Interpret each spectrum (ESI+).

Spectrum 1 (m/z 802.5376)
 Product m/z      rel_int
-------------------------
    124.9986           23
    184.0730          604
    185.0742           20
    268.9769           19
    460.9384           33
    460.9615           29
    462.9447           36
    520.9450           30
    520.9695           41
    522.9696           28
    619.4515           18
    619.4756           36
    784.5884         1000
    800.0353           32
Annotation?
phosphatidylcholine; PC 38:8; C46H76NO8P; [M+H]+. Retention time: 312 s.
Peak assignments: 184.0730 = C5H15NO4P+

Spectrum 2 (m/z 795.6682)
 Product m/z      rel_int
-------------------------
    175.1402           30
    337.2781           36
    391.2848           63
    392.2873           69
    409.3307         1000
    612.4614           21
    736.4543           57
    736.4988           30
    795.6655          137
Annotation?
C46H92NaO8+; most likely C23H46O4 as [2M+Na]+. No structure assigned. This ion alone may not settle the call. Retention time: 279 s.

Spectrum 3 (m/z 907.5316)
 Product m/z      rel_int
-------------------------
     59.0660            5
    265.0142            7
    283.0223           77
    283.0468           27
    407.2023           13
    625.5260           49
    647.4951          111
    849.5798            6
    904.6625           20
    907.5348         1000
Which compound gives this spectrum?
C47H81NaO13P+; most likely C47H81O13P as [M+Na]+. No structure assigned. Retention time: 317 s.
Peak assignments: 283.0468 = C12H11O8+ | 625.5260 = C41H69O4+ | 907.5348 = precursor

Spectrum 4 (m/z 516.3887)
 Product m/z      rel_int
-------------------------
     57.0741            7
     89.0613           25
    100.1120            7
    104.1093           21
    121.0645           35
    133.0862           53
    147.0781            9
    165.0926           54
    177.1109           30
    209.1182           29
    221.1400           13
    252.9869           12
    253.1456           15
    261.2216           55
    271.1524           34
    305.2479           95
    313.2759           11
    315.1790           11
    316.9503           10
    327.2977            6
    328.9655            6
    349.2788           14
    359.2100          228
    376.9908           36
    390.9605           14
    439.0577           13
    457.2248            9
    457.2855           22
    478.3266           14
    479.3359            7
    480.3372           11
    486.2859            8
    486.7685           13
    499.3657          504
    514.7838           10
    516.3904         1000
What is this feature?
C28H54NO7+; most likely C28H50O7 as [M+NH4]+. No structure assigned. Retention time: 103 s.
Peak assignments: 121.0645 = C8H9O+ | 165.0926 = C10H13O2+ | 209.1182 = C12H17O3+ | 261.2216 = C18H29O+ | 359.2100 = C18H31O7+ | 499.3657 = C28H51O7+ | 516.3904 = precursor
Structure candidates for C28H50O7 [M+NH4]+, most likely first: 0.19 CCCCCCCCCCc1ccc(OCCOCCOCCOCCOCCOCCO)cc1 | 0.81 something else

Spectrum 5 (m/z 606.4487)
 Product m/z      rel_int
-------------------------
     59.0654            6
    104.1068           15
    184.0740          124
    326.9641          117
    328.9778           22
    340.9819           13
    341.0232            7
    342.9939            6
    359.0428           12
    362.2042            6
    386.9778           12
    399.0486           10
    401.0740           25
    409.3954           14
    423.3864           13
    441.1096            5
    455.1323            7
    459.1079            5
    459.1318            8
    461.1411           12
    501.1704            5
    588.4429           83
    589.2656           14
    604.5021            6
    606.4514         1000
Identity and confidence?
Fragments are those of a lysophosphatidylcholine. Mass fits LPC 24:1, C32H64NO7P, as [M+H]+. The chain is known only by its carbons and double bonds. Retention time: 263 s.
Peak assignments: 104.1068 = C5H14NO+ | 184.0740 = C5H15NO4P+ | 423.3864 = C27H51O3+ | 588.4429 = C32H63NO6P+ | 606.4514 = precursor

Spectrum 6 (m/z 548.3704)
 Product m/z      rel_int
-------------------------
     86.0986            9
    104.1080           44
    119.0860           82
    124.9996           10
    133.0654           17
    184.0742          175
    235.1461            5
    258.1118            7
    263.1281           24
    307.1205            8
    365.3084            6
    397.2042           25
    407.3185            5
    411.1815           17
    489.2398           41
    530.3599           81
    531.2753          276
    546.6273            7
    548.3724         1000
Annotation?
[M+H]+ of LPC 20:2, C28H54NO7P (rule-based lipid annotation). Retention time: 119 s.
Peak assignments: 104.1080 = C5H14NO+ | 119.0860 = C9H11+ | 133.0654 = C9H9O+ | 184.0742 = C5H15NO4P+ | 263.1281 = C15H19O4+ | 530.3599 = C28H53NO6P+ | 548.3724 = precursor

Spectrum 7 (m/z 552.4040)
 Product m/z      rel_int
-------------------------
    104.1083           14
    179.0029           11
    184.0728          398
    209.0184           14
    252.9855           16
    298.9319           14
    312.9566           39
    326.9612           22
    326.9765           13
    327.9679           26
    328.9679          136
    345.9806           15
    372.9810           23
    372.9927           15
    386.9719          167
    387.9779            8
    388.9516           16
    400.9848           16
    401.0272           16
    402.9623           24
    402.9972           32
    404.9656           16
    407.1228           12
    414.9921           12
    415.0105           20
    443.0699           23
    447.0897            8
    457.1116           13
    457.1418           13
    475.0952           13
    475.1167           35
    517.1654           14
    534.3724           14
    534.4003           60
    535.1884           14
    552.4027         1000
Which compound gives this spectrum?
Level 3: LPC 20:0 | C28H58NO7P | [M+H]+. Retention time: 183 s.
Peak assignments: 184.0728 = C9H12O4+• | 552.4027 = precursor

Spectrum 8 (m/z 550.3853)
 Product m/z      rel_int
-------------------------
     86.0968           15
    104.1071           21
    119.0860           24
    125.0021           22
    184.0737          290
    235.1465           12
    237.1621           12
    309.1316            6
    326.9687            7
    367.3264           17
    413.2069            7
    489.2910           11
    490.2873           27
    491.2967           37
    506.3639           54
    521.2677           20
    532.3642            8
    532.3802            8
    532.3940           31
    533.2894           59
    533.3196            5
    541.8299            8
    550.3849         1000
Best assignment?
Level 3: LPC 20:1 | C28H56NO7P | [M+H]+. Retention time: 144 s.
Peak assignments: 86.0968 = C5H12N+ | 104.1071 = C5H14NO+ | 119.0860 = C9H11+ | 184.0737 = C5H15NO4P+ | 235.1465 = C11H24O3P+ | 237.1621 = C11H26O3P+ | 506.3639 = C26H53NO6P+ | 550.3849 = precursor

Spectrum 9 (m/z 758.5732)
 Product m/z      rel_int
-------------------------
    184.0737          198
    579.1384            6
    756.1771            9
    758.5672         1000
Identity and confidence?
C42H81NO8P+; most likely C42H80NO8P as [M+H]+. No structure assigned. Retention time: 250 s.
Peak assignments: 184.0737 = C5H15NO4P+ | 758.5672 = precursor

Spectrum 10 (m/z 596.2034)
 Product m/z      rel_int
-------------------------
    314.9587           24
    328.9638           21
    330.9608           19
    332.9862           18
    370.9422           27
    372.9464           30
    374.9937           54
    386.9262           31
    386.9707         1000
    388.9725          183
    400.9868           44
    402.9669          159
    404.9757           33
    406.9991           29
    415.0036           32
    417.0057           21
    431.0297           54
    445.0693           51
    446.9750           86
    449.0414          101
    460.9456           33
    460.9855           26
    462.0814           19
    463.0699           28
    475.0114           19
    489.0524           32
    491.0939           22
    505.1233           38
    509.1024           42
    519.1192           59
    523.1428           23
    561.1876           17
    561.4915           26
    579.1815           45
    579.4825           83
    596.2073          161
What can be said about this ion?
No confident match or formula. Retention time: 254 s.

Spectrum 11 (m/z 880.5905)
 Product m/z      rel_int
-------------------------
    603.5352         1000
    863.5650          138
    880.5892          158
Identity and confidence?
C45H87NO13P+; most likely C45H83O13P as [M+NH4]+. No structure assigned. Retention time: 345 s.
Peak assignments: 603.5352 = C39H71O4+ | 863.5650 = C45H84O13P+ | 880.5892 = precursor

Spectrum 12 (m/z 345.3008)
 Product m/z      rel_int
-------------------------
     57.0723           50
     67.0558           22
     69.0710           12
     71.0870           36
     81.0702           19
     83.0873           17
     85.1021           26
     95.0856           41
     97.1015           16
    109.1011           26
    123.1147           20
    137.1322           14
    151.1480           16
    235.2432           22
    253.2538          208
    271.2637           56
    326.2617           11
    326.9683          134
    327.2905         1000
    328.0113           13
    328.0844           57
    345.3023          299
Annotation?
The ion is C20H41O4+. Class: Glycerolipids. Retention time: 190 s.
Peak assignments: 95.0856 = C7H11+ | 253.2538 = C17H33O+ | 271.2637 = C17H35O2+ | 327.2905 = C20H39O3+ | 345.3023 = precursor

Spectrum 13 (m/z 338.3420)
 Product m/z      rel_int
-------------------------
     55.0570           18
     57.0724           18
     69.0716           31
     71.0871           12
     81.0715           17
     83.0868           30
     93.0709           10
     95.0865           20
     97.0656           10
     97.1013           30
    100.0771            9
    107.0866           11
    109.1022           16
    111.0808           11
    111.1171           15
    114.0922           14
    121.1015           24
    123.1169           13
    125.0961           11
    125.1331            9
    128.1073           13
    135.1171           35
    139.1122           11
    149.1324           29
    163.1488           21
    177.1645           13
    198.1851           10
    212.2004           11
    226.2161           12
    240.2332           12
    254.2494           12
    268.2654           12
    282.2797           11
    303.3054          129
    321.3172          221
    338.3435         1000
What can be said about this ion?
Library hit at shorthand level: FA 22:1 amide | C22H43NO | [M+H]+. Retention time: 272 s.
Peak assignments: 83.0868 = C6H11+ | 93.0709 = C7H9+ | 95.0865 = C7H11+ | 97.0656 = C6H9O+ | 97.1013 = C7H13+ | 100.0771 = C5H10NO+ | 107.0866 = C8H11+ | 109.1022 = C8H13+ | 111.0808 = C7H11O+ | 111.1171 = C8H15+ | 114.0922 = C6H12NO+ | 121.1015 = C9H13+ | 123.1169 = C9H15+ | 125.0961 = C8H13O+ | 125.1331 = C9H17+ | 128.1073 = C7H14NO+ | 135.1171 = C10H15+ | 139.1122 = C9H15O+ | 149.1324 = C11H17+ | 163.1488 = C12H19+ | 177.1645 = C13H21+ | 198.1851 = C12H24NO+ | 212.2004 = C13H26NO+ | 226.2161 = C14H28NO+ | 240.2332 = C15H30NO+ | 254.2494 = C16H32NO+ | 303.3054 = C22H39+ | 321.3172 = C22H41O+ | 338.3435 = precursor

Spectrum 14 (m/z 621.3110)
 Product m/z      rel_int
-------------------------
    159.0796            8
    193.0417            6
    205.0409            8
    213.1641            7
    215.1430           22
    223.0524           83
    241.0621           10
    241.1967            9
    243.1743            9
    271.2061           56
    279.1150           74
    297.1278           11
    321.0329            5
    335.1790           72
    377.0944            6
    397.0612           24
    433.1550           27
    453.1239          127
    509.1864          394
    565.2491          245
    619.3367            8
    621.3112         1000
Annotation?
C33H51O7P2+; most likely C33H50O7P2 as [M+H]+. No structure assigned. Class: Benzene and substituted derivatives. Retention time: 280 s.
Peak assignments: 215.1430 = C15H19O+ | 223.0524 = C11H12O3P+ | 271.2061 = C19H27O+ | 397.0612 = C17H19O7P2+ | 433.1550 = C19H31O7P2+ | 453.1239 = C21H27O7P2+ | 509.1864 = C25H35O7P2+ | 565.2491 = C29H43O7P2+ | 621.3112 = precursor
Structure candidates for C33H50O7P2 [M+H]+, most likely first: 0.30 CC(C)(C)c1ccc(OP2OCC3(CO2)COP(=O)(Oc2ccc(C(C)(C)C)cc2C(C)(C)C)OC3)c(C(C)(C)C)c1 | 0.04 CC(C)(C)c1ccc(OP2(=O)OCC3(CO2)COP(=O)(c2ccc(C(C)(C)C)cc2C(C)(C)C)OC3)c(C(C)(C)C)c1 (in silico) | 0.66 something else

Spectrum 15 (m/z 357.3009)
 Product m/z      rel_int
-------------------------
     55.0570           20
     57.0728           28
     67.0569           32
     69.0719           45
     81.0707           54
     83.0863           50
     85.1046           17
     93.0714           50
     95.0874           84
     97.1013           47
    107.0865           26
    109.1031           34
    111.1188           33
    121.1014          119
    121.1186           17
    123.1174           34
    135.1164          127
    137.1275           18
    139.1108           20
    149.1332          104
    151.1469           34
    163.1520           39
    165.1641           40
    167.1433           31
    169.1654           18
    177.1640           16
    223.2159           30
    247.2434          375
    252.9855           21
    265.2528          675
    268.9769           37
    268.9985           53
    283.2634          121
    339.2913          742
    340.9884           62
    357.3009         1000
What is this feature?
Lipid MG 18:1 (C21H40O4, [M+H]+), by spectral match. Retention time: 169 s.
Peak assignments: 81.0707 = C6H9+ | 83.0863 = C6H11+ | 97.1013 = C7H13+ | 107.0865 = C8H11+ | 121.1014 = C9H13+ | 123.1174 = C9H15+ | 135.1164 = C10H15+ | 149.1332 = C11H17+ | 165.1641 = C12H21+ | 167.1433 = C11H19O+ | 177.1640 = C13H21+ | 247.2434 = C18H31+ | 265.2528 = C18H33O+ | 283.2634 = C18H35O2+ | 339.2913 = C21H39O3+ | 357.3009 = precursor

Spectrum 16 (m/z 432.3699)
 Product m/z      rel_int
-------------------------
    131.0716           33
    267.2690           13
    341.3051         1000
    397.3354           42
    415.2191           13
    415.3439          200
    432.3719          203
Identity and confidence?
C24H50NO5+; most likely C24H46O5 as [M+NH4]+. No structure assigned. Retention time: 256 s.
Peak assignments: 341.3051 = C21H41O3+ | 397.3354 = C24H45O4+ | 415.3439 = C24H47O5+ | 432.3719 = precursor

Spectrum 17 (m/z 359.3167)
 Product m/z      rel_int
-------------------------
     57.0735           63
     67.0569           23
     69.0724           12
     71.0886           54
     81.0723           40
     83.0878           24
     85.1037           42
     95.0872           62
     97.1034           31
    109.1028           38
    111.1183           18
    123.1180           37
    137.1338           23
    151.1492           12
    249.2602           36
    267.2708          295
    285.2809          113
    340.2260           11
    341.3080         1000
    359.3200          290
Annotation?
C21H42O4, [M+H]+: MG 18:0 or an isomer (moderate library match). Retention time: 218 s.
Peak assignments: 109.1028 = C8H13+ | 111.1183 = C8H15+ | 123.1180 = C9H15+ | 137.1338 = C10H17+ | 151.1492 = C11H19+ | 249.2602 = C18H33+ | 267.2708 = C18H35O+ | 285.2809 = C18H37O2+ | 341.3080 = C21H41O3+ | 359.3200 = precursor

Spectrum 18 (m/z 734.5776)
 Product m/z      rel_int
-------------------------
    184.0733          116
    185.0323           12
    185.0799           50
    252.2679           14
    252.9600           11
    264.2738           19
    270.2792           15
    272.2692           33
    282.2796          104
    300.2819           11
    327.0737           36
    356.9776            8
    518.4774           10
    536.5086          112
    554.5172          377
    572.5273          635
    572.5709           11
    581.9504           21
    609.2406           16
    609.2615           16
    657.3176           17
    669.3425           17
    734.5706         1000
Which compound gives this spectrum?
C40H79NO10, [M+H]+: HexCer 34:0;O4 or an isomer (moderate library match). Retention time: 339 s.
Peak assignments: 282.2796 = C18H36NO+ | 554.5172 = C34H68NO4+ | 572.5273 = C34H70NO5+

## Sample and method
Sample: run type: pooled QC
Data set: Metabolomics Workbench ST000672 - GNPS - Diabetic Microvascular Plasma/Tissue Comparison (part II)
